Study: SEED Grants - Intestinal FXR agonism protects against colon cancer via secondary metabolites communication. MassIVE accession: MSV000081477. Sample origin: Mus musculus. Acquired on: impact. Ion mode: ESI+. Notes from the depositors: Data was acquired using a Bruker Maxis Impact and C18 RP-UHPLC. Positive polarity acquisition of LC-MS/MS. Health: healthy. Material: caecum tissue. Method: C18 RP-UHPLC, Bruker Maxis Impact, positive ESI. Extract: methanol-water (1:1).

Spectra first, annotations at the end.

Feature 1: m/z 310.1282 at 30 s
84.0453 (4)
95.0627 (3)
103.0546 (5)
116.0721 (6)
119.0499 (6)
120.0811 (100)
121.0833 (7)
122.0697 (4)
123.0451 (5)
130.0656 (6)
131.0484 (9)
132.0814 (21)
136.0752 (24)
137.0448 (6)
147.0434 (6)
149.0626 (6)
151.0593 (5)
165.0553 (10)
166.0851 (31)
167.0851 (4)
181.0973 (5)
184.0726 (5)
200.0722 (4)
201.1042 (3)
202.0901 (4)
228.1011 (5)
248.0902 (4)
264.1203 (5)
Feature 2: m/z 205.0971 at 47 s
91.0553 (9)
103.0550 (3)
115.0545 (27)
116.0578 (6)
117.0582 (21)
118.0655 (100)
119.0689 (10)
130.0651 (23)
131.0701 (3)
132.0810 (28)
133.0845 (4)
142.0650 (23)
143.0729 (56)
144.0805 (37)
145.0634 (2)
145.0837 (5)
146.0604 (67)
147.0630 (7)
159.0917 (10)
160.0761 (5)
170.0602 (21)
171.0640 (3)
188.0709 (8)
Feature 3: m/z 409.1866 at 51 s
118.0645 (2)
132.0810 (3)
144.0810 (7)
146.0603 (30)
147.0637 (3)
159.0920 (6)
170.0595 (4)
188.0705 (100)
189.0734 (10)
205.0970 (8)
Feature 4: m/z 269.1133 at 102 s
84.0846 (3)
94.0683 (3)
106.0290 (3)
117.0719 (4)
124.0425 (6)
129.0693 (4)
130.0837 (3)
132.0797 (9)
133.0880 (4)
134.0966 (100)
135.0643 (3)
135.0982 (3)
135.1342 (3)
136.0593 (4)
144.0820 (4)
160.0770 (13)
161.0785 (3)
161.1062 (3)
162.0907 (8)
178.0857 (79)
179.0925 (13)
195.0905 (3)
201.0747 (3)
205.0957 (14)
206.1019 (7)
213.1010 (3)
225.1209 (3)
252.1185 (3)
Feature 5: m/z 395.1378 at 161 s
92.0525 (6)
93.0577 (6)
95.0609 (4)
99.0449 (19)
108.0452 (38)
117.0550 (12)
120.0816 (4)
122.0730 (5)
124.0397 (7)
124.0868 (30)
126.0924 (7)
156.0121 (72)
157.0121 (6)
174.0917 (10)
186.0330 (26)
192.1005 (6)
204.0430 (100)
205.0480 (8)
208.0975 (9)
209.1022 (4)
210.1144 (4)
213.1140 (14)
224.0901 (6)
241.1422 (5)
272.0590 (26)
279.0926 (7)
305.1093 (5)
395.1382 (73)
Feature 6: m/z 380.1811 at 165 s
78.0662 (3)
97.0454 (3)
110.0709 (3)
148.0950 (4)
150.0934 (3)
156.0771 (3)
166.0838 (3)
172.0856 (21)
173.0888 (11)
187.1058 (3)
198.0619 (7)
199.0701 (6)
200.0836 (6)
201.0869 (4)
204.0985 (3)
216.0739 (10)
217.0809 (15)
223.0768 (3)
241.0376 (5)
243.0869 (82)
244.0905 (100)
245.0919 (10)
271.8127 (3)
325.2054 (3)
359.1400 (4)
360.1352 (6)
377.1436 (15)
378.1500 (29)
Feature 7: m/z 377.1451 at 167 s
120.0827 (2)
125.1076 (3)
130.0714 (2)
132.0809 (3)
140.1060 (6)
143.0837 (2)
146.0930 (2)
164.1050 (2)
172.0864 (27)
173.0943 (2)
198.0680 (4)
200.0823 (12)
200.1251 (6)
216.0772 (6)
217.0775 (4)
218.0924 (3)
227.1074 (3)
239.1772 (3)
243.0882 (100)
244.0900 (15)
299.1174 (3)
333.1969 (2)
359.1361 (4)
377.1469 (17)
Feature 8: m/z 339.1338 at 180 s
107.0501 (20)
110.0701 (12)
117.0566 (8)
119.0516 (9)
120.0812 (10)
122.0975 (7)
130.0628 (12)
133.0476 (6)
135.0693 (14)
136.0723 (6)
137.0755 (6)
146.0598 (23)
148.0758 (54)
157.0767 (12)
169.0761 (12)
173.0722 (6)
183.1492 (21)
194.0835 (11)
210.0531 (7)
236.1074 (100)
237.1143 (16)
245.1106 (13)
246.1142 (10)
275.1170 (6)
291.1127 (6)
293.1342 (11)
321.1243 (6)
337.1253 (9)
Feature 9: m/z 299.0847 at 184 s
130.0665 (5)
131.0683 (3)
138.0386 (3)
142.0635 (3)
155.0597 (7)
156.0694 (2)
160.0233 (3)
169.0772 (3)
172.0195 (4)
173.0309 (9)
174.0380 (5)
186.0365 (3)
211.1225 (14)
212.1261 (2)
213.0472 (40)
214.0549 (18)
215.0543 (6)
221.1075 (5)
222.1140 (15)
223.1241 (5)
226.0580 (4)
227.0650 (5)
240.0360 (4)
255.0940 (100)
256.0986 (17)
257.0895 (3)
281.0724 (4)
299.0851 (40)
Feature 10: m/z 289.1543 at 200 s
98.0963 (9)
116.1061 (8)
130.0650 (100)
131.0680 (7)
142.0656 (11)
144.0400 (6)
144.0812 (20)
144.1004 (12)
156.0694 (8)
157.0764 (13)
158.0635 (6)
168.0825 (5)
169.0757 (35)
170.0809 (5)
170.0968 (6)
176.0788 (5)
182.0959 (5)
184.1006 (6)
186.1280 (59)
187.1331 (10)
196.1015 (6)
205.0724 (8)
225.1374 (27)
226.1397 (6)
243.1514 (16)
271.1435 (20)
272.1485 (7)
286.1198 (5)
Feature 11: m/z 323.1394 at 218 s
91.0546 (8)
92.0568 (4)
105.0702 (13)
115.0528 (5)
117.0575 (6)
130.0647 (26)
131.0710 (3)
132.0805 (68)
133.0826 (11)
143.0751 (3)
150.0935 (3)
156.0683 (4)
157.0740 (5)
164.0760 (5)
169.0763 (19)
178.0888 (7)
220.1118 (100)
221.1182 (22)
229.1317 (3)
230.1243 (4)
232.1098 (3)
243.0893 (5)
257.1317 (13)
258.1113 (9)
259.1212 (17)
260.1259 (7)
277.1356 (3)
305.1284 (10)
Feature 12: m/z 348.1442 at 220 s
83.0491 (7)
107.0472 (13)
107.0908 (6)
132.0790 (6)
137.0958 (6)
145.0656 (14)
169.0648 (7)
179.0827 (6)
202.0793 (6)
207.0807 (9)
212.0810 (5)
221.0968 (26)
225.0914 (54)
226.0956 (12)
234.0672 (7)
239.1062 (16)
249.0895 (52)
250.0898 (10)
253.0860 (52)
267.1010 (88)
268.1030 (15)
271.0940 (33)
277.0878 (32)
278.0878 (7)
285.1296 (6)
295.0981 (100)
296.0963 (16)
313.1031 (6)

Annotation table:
1 (310.1282): The ion is C15H20NO6+. (p = 0.99).
Assigned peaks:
103.0546 C8H7+
119.0499 C8H7O+
120.0811 C8H10N+
123.0451 C7H7O2+
130.0656 C9H8N+
131.0484 C9H7O+
132.0814 C9H10N+
136.0752 C8H10NO+
137.0448 C4H9O5+
147.0434 C9H7O2+
151.0593 C5H11O5+
165.0553 C9H9O3+
167.0851 C13H11+
2 (205.0971): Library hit: Tryptophan; C11H12N2O2; [M+H]+; c1[nH]c2ccccc2c1CC(N)C(=O)O.
Assigned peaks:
91.0553 C7H7+
115.0545 C9H7+
117.0582 C8H7N+•
118.0655 C8H8N+ (piece *c1c[nH]c2ccccc12)
130.0651 C9H8N+ indolylmethyl (quinolinium)
132.0810 C9H10N+ (piece *Cc1c[nH]c2ccccc12)
142.0650 C10H8N+
143.0729 C10H9N+•
144.0805 C10H10N+
146.0604 C9H8NO+
159.0917 C10H11N2+ tryptophan immonium
170.0602 C11H8NO+
188.0709 C11H10NO2+
3 (409.1866): The ion is C22H25N4O4+. (p = 0.99).
Structure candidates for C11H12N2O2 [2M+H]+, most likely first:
Tryptophan, NC(Cc1c[nH]c2ccccc12)C(=O)O 30%
other 70%
Assigned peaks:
144.0810 C10H10N+
146.0603 C9H8NO+
159.0920 C10H11N2+
188.0705 C11H10NO2+
205.0970 C11H13N2O2+
4 (269.1133): C12H17N2O5+; most likely C12H16N2O5 as [M+H]+. No structure assigned. Class: Carboxylic acids and derivatives.
Structure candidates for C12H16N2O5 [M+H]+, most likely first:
NC(CCCCn1c(C=O)ccc1C(=O)O)C(=O)O (in silico) 19%
other 81%
Assigned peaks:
134.0966 C9H12N+
162.0907 C10H12NO+
178.0857 C10H12NO2+
5 (395.1378): C17H23N4O5S+; most likely C17H22N4O5S as [M+H]+. No structure assigned. (p = 0.94).
Structure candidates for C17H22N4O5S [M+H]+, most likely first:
Cc1cc(C)nc(NS(=O)(=O)c2ccc(NC3CC(O)C(CO)O3)cc2)n1 (in silico) 17%
other 83%
Assigned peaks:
92.0525 C3H10NS+
99.0449 C5H7O2+
108.0452 C6H6NO+
117.0550 C5H9O3+
124.0397 C6H6NO2+
124.0868 C6H10N3+
156.0121 C6H6NO2S+
174.0917 C11H12NO+
186.0330 C6H8N3O2S+
208.0975 C11H14NO3+
213.1140 C12H13N4+
272.0590 C11H14NO5S+
395.1382 C17H23N4O5S+ (precursor)
6 (380.1811): No annotation.
7 (377.1451): Riboflavin, Cc1cc2nc3c(=O)[nH]c(=O)nc-3n(CC(O)C(O)C(O)CO)c2cc1C; C17H20N4O6, [M+H]+. No standard was run.
Structure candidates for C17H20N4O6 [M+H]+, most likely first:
Riboflavin, Cc1cc2nc3c(=O)[nH]c(=O)nc-3n(CC(O)C(O)C(O)CO)c2cc1C 91%
other 9%
Assigned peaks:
172.0864 C10H10N3+
200.0823 C11H10N3O+
216.0772 C11H10N3O2+
243.0882 C12H11N4O2+ (piece *n1c2nc(=O)[nH]c(=O)c-2nc2cc(C)c(C)cc21)
359.1361 C17H19N4O5+
377.1469 C17H21N4O6+ (precursor)
8 (339.1338): C19H19N2O4+; most likely C19H18N2O4 as [M+H]+. No structure assigned. (p = 0.96).
Structure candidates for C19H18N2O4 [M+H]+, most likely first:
CC(C(=O)NCC(=O)O)c1ccc(N2Cc3ccccc3C2=O)cc1 (in silico) 7%
O=C(O)CNC(=O)C(Cc1ccccc1)N1Cc2ccccc2C1=O (in silico) 3%
other 90%
Assigned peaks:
107.0501 C7H7O+
120.0812 C8H10N+
122.0975 C8H12N+
146.0598 C9H8NO+
148.0758 C9H10NO+
157.0767 C10H9N2+
169.0761 C11H9N2+
194.0835 C13H10N2+•
236.1074 C16H14NO+
237.1143 C16H15NO+•
275.1170 C18H15N2O+
291.1127 C18H15N2O2+
321.1243 C19H17N2O3+
9 (299.0847): Not annotated.
10 (289.1543): C16H21N2O3+; most likely C16H20N2O3 as [M+H]+. No structure assigned. Class: Carboxylic acids and derivatives.
Assigned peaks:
98.0963 C6H12N+
130.0650 C9H8N+
142.0656 C10H8N+
144.0812 C10H10N+
157.0764 C10H9N2+
169.0757 C11H9N2+
170.0968 C12H12N+
182.0959 C13H12N+
186.1280 C13H16N+
271.1435 C16H19N2O2+
11 (323.1394): C19H19N2O3+; most likely C19H18N2O3 as [M+H]+. No structure assigned.
Structure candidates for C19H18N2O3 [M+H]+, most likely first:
O=C(CNC(Cc1ccccc1)C(=O)O)c1c[nH]c2ccccc12 (in silico) 16%
other 84%
Assigned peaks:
91.0546 C7H7+
105.0702 C8H9+
130.0647 C9H8N+
132.0805 C9H10N+
169.0763 C11H9N2+
220.1118 C16H14N+
259.1212 C15H17NO3+•
305.1284 C19H17N2O2+
12 (348.1442): C18H22NO6+; most likely C18H18O6 as [M+NH4]+. No structure assigned.
Assigned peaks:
83.0491 C5H7O+
137.0958 C9H13O+
145.0656 C10H9O+
169.0648 C12H9O+
207.0807 C15H11O+
221.0968 C16H13O+
225.0914 C15H13O2+
239.1062 C16H15O2+
253.0860 C16H13O3+
267.1010 C17H15O3+
295.0981 C18H15O4+
